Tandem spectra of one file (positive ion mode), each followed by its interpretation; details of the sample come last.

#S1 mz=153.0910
- 83.0489:50 [C5H7O+ (C4H6O lost)]
- 107.0854:92 [C8H11+ (CH2O2 lost)]
- 111.0439:999 [C6H7O2+ (C3H6 lost)]
- 111.0801:25 [C7H11O+ (C2H2O lost)]
- 125.0596:26 [C7H9O2+ (C2H4 lost)]
- 125.0960:104 [C8H13O+ (CO lost)]
- 135.0804:69 [C9H11O+ (H2O lost)]
- 153.0909:582 [C9H13O2+ (precursor)]
ID: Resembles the [M+H]+ spectrum of 2-Methyl-5-(prop-1-en-2-yl)cyclohex-3-enone (C=C(C)C1C=CC(C)C(=O)C1, m/z 151.1117); the precursor differs by +O -CH2. Ion C9H13O2+, neutral C9H12O2. The scaffold is a hypothesis. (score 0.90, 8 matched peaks). RT 480 s.

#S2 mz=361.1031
- 259.0714:46 [C13H11N2O4+]
- 287.1027:31
- 297.0869:999 [C16H13N2O4+ (CH2O2 + H2O lost)]
- 298.0904:101
- 299.1025:96 [C16H15N2O4+ (CH2O3 lost)]
- 315.0975:205 [C16H15N2O5+ (CH2O2 lost)]
- 316.1020:21
- 333.1080:124 [C16H17N2O6+ (CO lost)]
- 343.0923:134 [C17H15N2O6+ (H2O lost)]
ID: C17H17N2O7+; most likely C17H16N2O7 as [M+H]+. No structure assigned. Confidence 0.94. RT 483 s.
Candidates for C17H16N2O7 [M+H]+, with the chance of each: 0.10 Chandrananimycin E, O=C(CO)Nc1cc2c(cc1O)Oc1ccc(CO)cc1N2C(=O)CO; 0.04 COc1ccc2[nH]c3c(c2c1)C=C(C(=O)O)NC3(CCC(=O)O)C(=O)O (in silico); 0.86 something else

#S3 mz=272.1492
- 85.0281:43 [C4H5O2+]
- 100.1118:268 [C6H14N+]
- 102.0547:91 [C4H8NO2+]
- 130.0497:525 [C5H8NO3+]
- 148.0603:26
- 184.1330:957 [C10H18NO2+ (C3H4O3 lost)]
- 185.1365:30
- 212.1279:687 [C11H18NO3+ (C2H4O2 lost)]
- 213.1307:22
- 230.1384:999 [C11H20NO4+ (C2H2O lost)]
- 231.1418:40
ID: Composition C13H22NO5+; not identified further. Confidence 0.99. RT 487 s.

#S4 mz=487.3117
- 69.0696:26
- 73.0281:21
- 81.0696:63 [C6H9+]
- 87.0438:137 [C4H7O2+]
- 89.0594:999 [C4H9O2+]
- 90.0627:46
- 99.0802:307 [C6H11O+]
- 100.0835:22
- 107.0700:74 [C4H11O3+]
- 131.0702:32
- 133.0858:684 [C6H13O3+]
- 134.0892:51
- 143.1067:34
- 151.0964:51 [C6H15O4+]
- 177.1120:51 [C8H17O4+]
- 195.1225:27
ID: Composition C22H47O11+; not identified further. Confidence 0.98. RT 479 s.

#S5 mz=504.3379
- 69.0701:31
- 81.0695:116 [C6H9+]
- 83.0857:24
- 85.0651:33
- 87.0438:156 [C4H7O2+]
- 89.0594:999 [C4H9O2+]
- 99.0801:521 [C6H11O+]
- 104.1072:20
- 107.0700:124 [C4H11O3+]
- 107.0854:25
- 122.0717:33
- 130.9192:23
- 131.0708:36
- 133.0858:545 [C6H13O3+]
- 143.1075:51
- 151.0973:26
- 177.1123:87 [C8H17O4+]
- 187.1331:126 [C10H19O3+]
- 277.1028:24
- 283.1767:35
ID: C22H50NO11+; most likely C22H46O11 as [M+NH4]+. No structure assigned. Class: Organooxygen compounds. Confidence 0.96. RT 473 s.

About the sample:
Species: Ostreopsis
Instrument: LTQ Orbitrap Elite
Preparation in this study: Culture supernatant extracted by solid phase extraction on PPL at pH 2 or pH 8, eluted with methanol; LC-MS/MS on LTQ Orbitrap Elite, HCD 25 fragmentation in some runs.
Sample: material: culture supernatant; extract: PPL solid phase extraction at pH 8
Data set: Non-targted LC-MS/MS of Ostreopsis exometabolome from culture PPL extracts and PLTX standard
Accession: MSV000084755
